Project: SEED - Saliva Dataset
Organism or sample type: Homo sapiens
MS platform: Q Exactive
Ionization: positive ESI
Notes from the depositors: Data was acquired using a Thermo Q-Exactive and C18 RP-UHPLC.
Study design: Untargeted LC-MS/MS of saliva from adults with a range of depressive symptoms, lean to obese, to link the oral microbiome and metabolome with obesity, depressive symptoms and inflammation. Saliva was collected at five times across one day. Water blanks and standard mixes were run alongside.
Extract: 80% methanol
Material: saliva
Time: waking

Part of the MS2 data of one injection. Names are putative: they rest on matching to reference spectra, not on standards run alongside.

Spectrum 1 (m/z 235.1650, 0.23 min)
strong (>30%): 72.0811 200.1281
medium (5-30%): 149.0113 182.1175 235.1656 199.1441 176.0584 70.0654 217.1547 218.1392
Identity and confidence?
Likely formula C10H22N2O4 ([M+H]+, ion C10H23N2O4+). Class: Organooxygen compounds. Confidence 0.97.
Peak formulas, by exact mass: 70.0654 = C4H8N+ | 72.0811 = C4H10N+ | 182.1175 = C10H16NO2+ | 199.1441 = C10H19N2O2+ | 200.1281 = C10H18NO3+ | 217.1547 = C10H21N2O3+ | 218.1392 = C10H20NO4+ | 235.1656 = precursor
Possible structures for C10H22N2O4 [M+H]+ (probability): CC(O)C(O)C(O)C(=O)CNCCCCN (in silico), p=6% | CC1OC(O)C(NCCCCN)C(O)C1O (in silico), p=6% | CC1OC(NCCCCN)C(O)C(O)C1O (in silico), p=3% | something else, p=85%

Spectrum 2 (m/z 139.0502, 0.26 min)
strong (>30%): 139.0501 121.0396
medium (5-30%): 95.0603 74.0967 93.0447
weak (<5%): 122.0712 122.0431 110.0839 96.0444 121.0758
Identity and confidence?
[M+H]+, C6H6N2O2, O=C(O)C=Cc1c[nH]cn1, Urocanic acid [level 2]. Belongs to Organoheterocyclic compounds > Azoles.
Peak formulas, by exact mass: 93.0447 = C5H5N2+ | 95.0603 = C5H7N2+ | 121.0396 = C6H5N2O+ | 139.0501 = precursor

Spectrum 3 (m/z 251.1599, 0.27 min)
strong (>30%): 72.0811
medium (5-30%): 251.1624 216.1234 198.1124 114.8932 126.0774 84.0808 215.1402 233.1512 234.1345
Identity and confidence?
Likely formula C10H22N2O5 ([M+H]+, ion C10H23N2O5+). Class: Organooxygen compounds. Confidence 0.97.
Peak formulas, by exact mass: 72.0811 = C4H10N+ | 84.0808 = C5H10N+ | 198.1124 = C10H16NO3+ | 216.1234 = C10H18NO4+ | 234.1345 = C10H20NO5+ | 251.1624 = precursor
Possible structures for C10H22N2O5 [M+H]+ (probability): NCCCCNCC(=O)C(O)C(O)C(O)CO (in silico), p=8% | NCCCCNCC1(O)OCC(O)C(O)C1O (in silico), p=5% | NCCCCNCC1(O)OC(CO)C(O)C1O (in silico), p=4% | something else, p=83%

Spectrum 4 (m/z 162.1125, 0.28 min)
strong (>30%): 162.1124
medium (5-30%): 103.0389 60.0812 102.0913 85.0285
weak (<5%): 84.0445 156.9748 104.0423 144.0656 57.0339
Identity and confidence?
Composition C7H16NO3+; not identified further. Confidence 1.00.
Peak formulas, by exact mass: 60.0812 = C3H10N+ | 85.0285 = C4H5O2+ | 102.0913 = C5H12NO+ | 103.0389 = C4H7O3+ | 162.1124 = precursor

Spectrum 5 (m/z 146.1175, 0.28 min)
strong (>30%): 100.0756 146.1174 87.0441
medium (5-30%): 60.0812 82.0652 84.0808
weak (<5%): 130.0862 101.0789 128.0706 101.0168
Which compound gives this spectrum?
Composition C7H16NO2+; not identified further. Confidence 1.00.
Peak formulas, by exact mass: 60.0812 = C3H10N+ | 82.0652 = C5H8N+ | 84.0808 = C5H10N+ | 87.0441 = C4H7O2+ | 100.0756 = C5H10NO+ | 130.0862 = C6H12NO2+ | 146.1174 = precursor

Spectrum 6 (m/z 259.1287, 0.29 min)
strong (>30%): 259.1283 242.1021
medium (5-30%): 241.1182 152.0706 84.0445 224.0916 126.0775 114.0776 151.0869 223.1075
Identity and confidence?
Likely formula C11H18N2O5 ([M+H]+, ion C11H19N2O5+). Confidence 0.86.
Peak formulas, by exact mass: 84.0445 = C4H6NO+ | 151.0869 = C8H11N2O+ | 152.0706 = C8H10NO2+ | 223.1075 = C11H15N2O3+ | 224.0916 = C11H14NO4+ | 241.1182 = C11H17N2O4+ | 242.1021 = C11H16NO5+ | 259.1283 = precursor

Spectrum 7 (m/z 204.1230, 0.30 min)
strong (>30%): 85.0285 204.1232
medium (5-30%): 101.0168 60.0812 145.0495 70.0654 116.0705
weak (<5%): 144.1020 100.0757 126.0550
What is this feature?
Composition C9H18NO4+; not identified further. Confidence 1.00.
Peak formulas, by exact mass: 60.0812 = C3H10N+ | 70.0654 = C4H8N+ | 85.0285 = C4H5O2+ | 116.0705 = C5H10NO2+ | 145.0495 = C6H9O4+ | 204.1232 = precursor

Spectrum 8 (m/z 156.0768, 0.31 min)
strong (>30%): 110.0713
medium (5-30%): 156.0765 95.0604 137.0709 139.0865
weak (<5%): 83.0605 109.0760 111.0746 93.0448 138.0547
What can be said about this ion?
Neutral formula C6H9N3O2 ([M+H]+); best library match histidine, SMILES c1nc[nH]c1CC(N)C(=O)O. (Carboxylic acids and derivatives).
Peak formulas, by exact mass: 83.0605 = C4H7N2+ | 93.0448 = C5H5N2+ | 95.0604 = C5H7N2+ | 110.0713 = C5H8N3+ histidine immonium | 156.0765 = precursor

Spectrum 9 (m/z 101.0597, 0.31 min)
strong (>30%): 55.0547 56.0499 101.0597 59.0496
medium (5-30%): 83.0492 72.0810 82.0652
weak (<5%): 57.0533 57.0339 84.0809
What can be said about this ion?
Likely formula C5H8O2 ([M+H]+, ion C5H9O2+). Confidence 0.98.
Peak formulas, by exact mass: 55.0547 = C4H7+ | 59.0496 = C3H7O+ | 83.0492 = C5H7O+ | 101.0597 = precursor
Possible structures for C5H8O2 [M+H]+ (probability): 5-valerolactone, O=C1CCCCO1, p=25% | 4-pentenoic acid, C=CCCC(=O)O, p=5% | Gamma-Valerolactone, CC1CCC(=O)O1, p=5% | Glutaraldehyde, O=CCCCC=O, p=3% | something else, p=62%

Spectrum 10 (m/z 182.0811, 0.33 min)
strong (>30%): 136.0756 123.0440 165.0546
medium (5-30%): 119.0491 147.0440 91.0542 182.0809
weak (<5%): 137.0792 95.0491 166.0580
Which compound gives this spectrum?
[M+H]+ of Tyrosine (C9H11NO3); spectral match. NC(Cc1ccc(O)cc1)C(=O)O. Belongs to Organic acids and derivatives > Carboxylic acids and derivatives.
Peak formulas, by exact mass: 91.0542 = C7H7+ | 95.0491 = C6H7O+ | 119.0491 = C8H7O+ | 123.0440 = C7H7O2+ | 136.0756 = C8H10NO+ | 147.0440 = C9H7O2+ | 165.0546 = C9H9O3+ | 182.0809 = precursor

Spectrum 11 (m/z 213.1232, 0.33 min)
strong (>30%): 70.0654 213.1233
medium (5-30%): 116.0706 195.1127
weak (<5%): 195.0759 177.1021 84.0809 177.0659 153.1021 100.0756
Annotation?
Composition C10H17N2O3+; not identified further. Class: Carboxylic acids and derivatives. Confidence 1.00.
Peak formulas, by exact mass: 70.0654 = C4H8N+ | 116.0706 = C5H10NO2+ | 195.1127 = C10H15N2O2+ | 213.1233 = precursor

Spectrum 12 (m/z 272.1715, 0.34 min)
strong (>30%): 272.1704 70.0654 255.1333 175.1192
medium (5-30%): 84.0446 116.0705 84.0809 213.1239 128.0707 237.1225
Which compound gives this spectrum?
Likely formula C11H21N5O3 ([M+H]+, ion C11H22N5O3+). Class: Carboxylic acids and derivatives. Confidence 0.93.
Peak formulas, by exact mass: 70.0654 = C4H8N+ | 84.0446 = C4H6NO+ | 84.0809 = C5H10N+ | 116.0705 = C5H10NO2+ | 128.0707 = C6H10NO2+ | 175.1192 = C6H15N4O2+ | 213.1239 = C10H17N2O3+ | 272.1704 = precursor
Possible structures for C11H21N5O3 [M+H]+ (probability): NC(N)=NCCCC(N)C(=O)N1CCCC1C(=O)O, p=21% | Prolylarginine, N=C(N)NCCCC(NC(=O)C1CCCN1)C(=O)O, p=16% | something else, p=63%

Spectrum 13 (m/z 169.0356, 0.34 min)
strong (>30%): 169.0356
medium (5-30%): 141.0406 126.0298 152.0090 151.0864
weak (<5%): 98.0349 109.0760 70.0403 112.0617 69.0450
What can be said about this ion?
C5H4N4O3, [M+H]+: Uric acid or an isomer (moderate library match). c1(=O)[nH]c(=O)c2[nH]c(=O)[nH]c2[nH]1. Compound class: Imidazopyrimidines.
Peak formulas, by exact mass: 98.0349 = C3H4N3O+ | 126.0298 = C4H4N3O2+ | 141.0406 = C4H5N4O2+ | 169.0356 = precursor

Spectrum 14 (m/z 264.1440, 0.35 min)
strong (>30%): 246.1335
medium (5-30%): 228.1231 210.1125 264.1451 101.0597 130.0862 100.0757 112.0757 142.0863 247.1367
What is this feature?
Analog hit: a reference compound | CC(CO)NC(C=O)C(O)C(O)C(O)CO | [M+H]+ | delta +26.0157 | +C2H2. Formula C11H21NO6, [M+H]+. Suggests C2H2 more (two carbons and a double bond). Treat the relationship as a lead only.
Peak formulas, by exact mass: 100.0757 = C5H10NO+ | 112.0757 = C6H10NO+ | 130.0862 = C6H12NO2+ | 142.0863 = C7H12NO2+ | 210.1125 = C11H16NO3+ | 228.1231 = C11H18NO4+ | 246.1335 = C11H20NO5+ | 264.1451 = precursor

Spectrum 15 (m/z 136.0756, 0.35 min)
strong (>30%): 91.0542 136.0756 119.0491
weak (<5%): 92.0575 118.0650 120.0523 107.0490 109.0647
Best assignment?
Composition C8H10NO+; not identified further. May be an in-source fragment. Confidence 1.00.
Peak formulas, by exact mass: 91.0542 = C7H7+ | 119.0491 = C8H7O+ | 136.0756 = precursor

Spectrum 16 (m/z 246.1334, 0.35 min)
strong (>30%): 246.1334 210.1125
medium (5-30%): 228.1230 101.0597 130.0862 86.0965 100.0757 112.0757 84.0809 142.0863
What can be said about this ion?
Composition C11H20NO5+; not identified further. Confidence 0.99.
Peak formulas, by exact mass: 84.0809 = C5H10N+ | 86.0965 = C5H12N+ | 100.0757 = C5H10NO+ | 101.0597 = C5H9O2+ | 112.0757 = C6H10NO+ | 130.0862 = C6H12NO2+ | 142.0863 = C7H12NO2+ | 210.1125 = C11H16NO3+ | 228.1230 = C11H18NO4+ | 246.1334 = precursor

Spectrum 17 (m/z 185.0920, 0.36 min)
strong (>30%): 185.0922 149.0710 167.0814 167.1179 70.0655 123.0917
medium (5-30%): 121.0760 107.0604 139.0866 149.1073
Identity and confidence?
Composition C8H13N2O3+; not identified further. Confidence 0.99.
Peak formulas, by exact mass: 70.0655 = C4H8N+ | 107.0604 = C6H7N2+ | 121.0760 = C7H9N2+ | 123.0917 = C7H11N2+ | 139.0866 = C7H11N2O+ | 149.0710 = C8H9N2O+ | 167.0814 = C8H11N2O2+ | 185.0922 = precursor

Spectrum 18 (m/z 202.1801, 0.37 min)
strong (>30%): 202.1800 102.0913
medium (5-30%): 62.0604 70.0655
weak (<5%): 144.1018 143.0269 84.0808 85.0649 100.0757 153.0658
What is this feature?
Level 3: C11H23NO2 | [M+H]+ | 4-Hydroxy-1-(2-hydroxyethyl)-2,2,6,6-tetramethylpiperidine or isomer | CC1(C)CC(O)CC(C)(C)N1CCO.
Peak formulas, by exact mass: 62.0604 = C2H8NO+ | 84.0808 = C5H10N+ | 85.0649 = C5H9O+ | 102.0913 = C5H12NO+ | 202.1800 = precursor

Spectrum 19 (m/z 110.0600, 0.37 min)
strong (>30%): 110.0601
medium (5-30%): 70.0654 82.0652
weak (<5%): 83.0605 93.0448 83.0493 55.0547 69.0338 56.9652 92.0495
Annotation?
Composition C6H8NO+; not identified further. Confidence 0.93.
Peak formulas, by exact mass: 55.0547 = C4H7+ | 69.0338 = C4H5O+ | 82.0652 = C5H8N+ | 83.0493 = C5H7O+ | 92.0495 = C6H6N+ | 110.0601 = precursor

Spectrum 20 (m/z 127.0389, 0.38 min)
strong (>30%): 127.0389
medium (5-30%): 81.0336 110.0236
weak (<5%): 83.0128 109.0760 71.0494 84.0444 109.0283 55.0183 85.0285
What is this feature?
Composition C6H7O3+; not identified further. Class: Pyrans. Confidence 1.00.
Peak formulas, by exact mass: 55.0183 = C3H3O+ | 71.0494 = C4H7O+ | 81.0336 = C5H5O+ | 83.0128 = C4H3O2+ | 85.0285 = C4H5O2+ | 109.0283 = C6H5O2+ | 127.0389 = precursor

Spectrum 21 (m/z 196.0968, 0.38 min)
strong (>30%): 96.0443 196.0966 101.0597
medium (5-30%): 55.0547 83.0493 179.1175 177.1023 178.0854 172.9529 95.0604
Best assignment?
Composition C10H14NO3+; not identified further. Confidence 0.99.
Peak formulas, by exact mass: 55.0547 = C4H7+ | 83.0493 = C5H7O+ | 96.0443 = C5H6NO+ | 101.0597 = C5H9O2+ | 178.0854 = C10H12NO2+ | 196.0966 = precursor
Possible structures for C10H13NO3 [M+H]+ (probability): 5-(4-oxo-1-pyridinyl)pentanoic acid, O=C(O)CCCCn1ccc(=O)cc1, p=14% | O=C([O-])CCCC[n+]1cccc(O)c1 (in silico), p=3% | something else, p=83%

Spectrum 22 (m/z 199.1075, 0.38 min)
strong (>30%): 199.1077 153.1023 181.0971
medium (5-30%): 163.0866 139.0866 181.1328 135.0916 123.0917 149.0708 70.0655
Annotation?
Composition C9H15N2O3+; not identified further. Confidence 0.99.
Peak formulas, by exact mass: 70.0655 = C4H8N+ | 123.0917 = C7H11N2+ | 135.0916 = C8H11N2+ | 139.0866 = C7H11N2O+ | 149.0708 = C8H9N2O+ | 153.1023 = C8H13N2O+ | 163.0866 = C9H11N2O+ | 181.0971 = C9H13N2O2+ | 199.1077 = precursor

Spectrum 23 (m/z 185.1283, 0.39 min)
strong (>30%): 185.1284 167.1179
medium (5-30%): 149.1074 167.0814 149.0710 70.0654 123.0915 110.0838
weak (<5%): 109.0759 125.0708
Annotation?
Composition C9H17N2O2+; not identified further. Confidence 0.97.
Peak formulas, by exact mass: 70.0654 = C4H8N+ | 109.0759 = C6H9N2+ | 123.0915 = C7H11N2+ | 125.0708 = C6H9N2O+ | 149.1074 = C9H13N2+ | 167.1179 = C9H15N2O+ | 185.1284 = precursor

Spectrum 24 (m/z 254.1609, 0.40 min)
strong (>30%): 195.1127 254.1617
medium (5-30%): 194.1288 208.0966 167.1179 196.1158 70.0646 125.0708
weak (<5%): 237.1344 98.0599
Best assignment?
Composition C11H20N5O2+; not identified further. Class: Carboxylic acids and derivatives. Confidence 1.00.
Peak formulas, by exact mass: 70.0646 = C4H8N+ | 125.0708 = C6H9N2O+ | 167.1179 = C9H15N2O+ | 194.1288 = C10H16N3O+ | 195.1127 = C10H15N2O2+ | 237.1344 = C11H17N4O2+ | 254.1617 = precursor

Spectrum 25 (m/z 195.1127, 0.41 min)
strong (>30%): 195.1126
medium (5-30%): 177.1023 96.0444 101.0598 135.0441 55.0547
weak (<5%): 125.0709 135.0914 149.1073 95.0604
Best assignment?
Composition C10H15N2O2+; not identified further. Confidence 0.99.
Peak formulas, by exact mass: 55.0547 = C4H7+ | 95.0604 = C5H7N2+ | 96.0444 = C5H6NO+ | 101.0598 = C5H9O2+ | 125.0709 = C6H9N2O+ | 135.0441 = C8H7O2+ | 135.0914 = C8H11N2+ | 149.1073 = C9H13N2+ | 177.1023 = C10H13N2O+ | 195.1126 = precursor

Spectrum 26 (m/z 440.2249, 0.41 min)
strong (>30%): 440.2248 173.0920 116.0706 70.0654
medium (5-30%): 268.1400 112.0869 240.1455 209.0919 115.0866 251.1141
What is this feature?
Likely formula C18H29N7O6 ([M+H]+, ion C18H30N7O6+). Class: Polypeptides. Confidence 1.00.
Peak formulas, by exact mass: 70.0654 = C4H8N+ | 112.0869 = C5H10N3+ | 115.0866 = C5H11N2O+ | 116.0706 = C5H10NO2+ | 173.0920 = C7H13N2O3+ | 209.0919 = C10H13N2O3+ | 240.1455 = C10H18N5O2+ | 251.1141 = C11H15N4O3+ | 268.1400 = C11H18N5O3+ | 440.2248 = precursor
Possible structures for C18H29N7O6 [M+H]+ (probability): N=C(N)NCCCC(NC(=O)C1CCC(=O)N1)C(=O)NCC(=O)N1CCCC1C(=O)O (in silico), p=21% | something else, p=79%

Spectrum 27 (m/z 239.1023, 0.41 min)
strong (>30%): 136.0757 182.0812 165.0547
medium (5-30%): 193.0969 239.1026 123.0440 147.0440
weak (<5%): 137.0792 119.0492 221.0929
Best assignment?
Level 2: Gly-Tyr | C11H14N2O4 | [M+H]+ | NCC(=O)NC(Cc1ccc(O)cc1)C(=O)O. (Organic acids and derivatives > Carboxylic acids and derivatives).
Peak formulas, by exact mass: 119.0492 = C8H7O+ | 123.0440 = C7H7O2+ | 136.0757 = C8H10NO+ tyrosine immonium | 147.0440 = C9H7O2+ | 165.0547 = C9H9O3+ | 182.0812 = C9H12NO3+ | 193.0969 = C10H13N2O2+ | 221.0929 = C11H13N2O3+ | 239.1026 = precursor

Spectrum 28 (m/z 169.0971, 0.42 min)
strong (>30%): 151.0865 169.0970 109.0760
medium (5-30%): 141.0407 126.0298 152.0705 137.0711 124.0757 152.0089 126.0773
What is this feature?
Composition C8H13N2O2+; not identified further. Confidence 1.00.
Peak formulas, by exact mass: 109.0760 = C6H9N2+ | 124.0757 = C7H10NO+ | 137.0711 = C7H9N2O+ | 151.0865 = C8H11N2O+ | 152.0705 = C8H10NO2+ | 169.0970 = precursor

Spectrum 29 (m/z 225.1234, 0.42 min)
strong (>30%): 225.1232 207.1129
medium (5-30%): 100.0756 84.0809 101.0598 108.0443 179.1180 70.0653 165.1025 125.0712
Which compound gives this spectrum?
Likely formula C11H16N2O3 ([M+H]+, ion C11H17N2O3+). Confidence 0.82.
Peak formulas, by exact mass: 70.0653 = C4H8N+ | 84.0809 = C5H10N+ | 100.0756 = C5H10NO+ | 101.0598 = C5H9O2+ | 108.0443 = C6H6NO+ | 125.0712 = C6H9N2O+ | 165.1025 = C9H13N2O+ | 179.1180 = C10H15N2O+ | 207.1129 = C11H15N2O2+ | 225.1232 = precursor

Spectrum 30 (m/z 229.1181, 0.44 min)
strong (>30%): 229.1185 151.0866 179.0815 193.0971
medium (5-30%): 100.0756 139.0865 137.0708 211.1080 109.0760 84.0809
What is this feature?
Likely formula C10H16N2O4 ([M+H]+, ion C10H17N2O4+). Class: Diazines. Confidence 0.99.
Peak formulas, by exact mass: 84.0809 = C5H10N+ | 100.0756 = C5H10NO+ | 109.0760 = C6H9N2+ | 137.0708 = C7H9N2O+ | 139.0865 = C7H11N2O+ | 151.0866 = C8H11N2O+ | 179.0815 = C9H11N2O2+ | 193.0971 = C10H13N2O2+ | 211.1080 = C10H15N2O3+ | 229.1185 = precursor
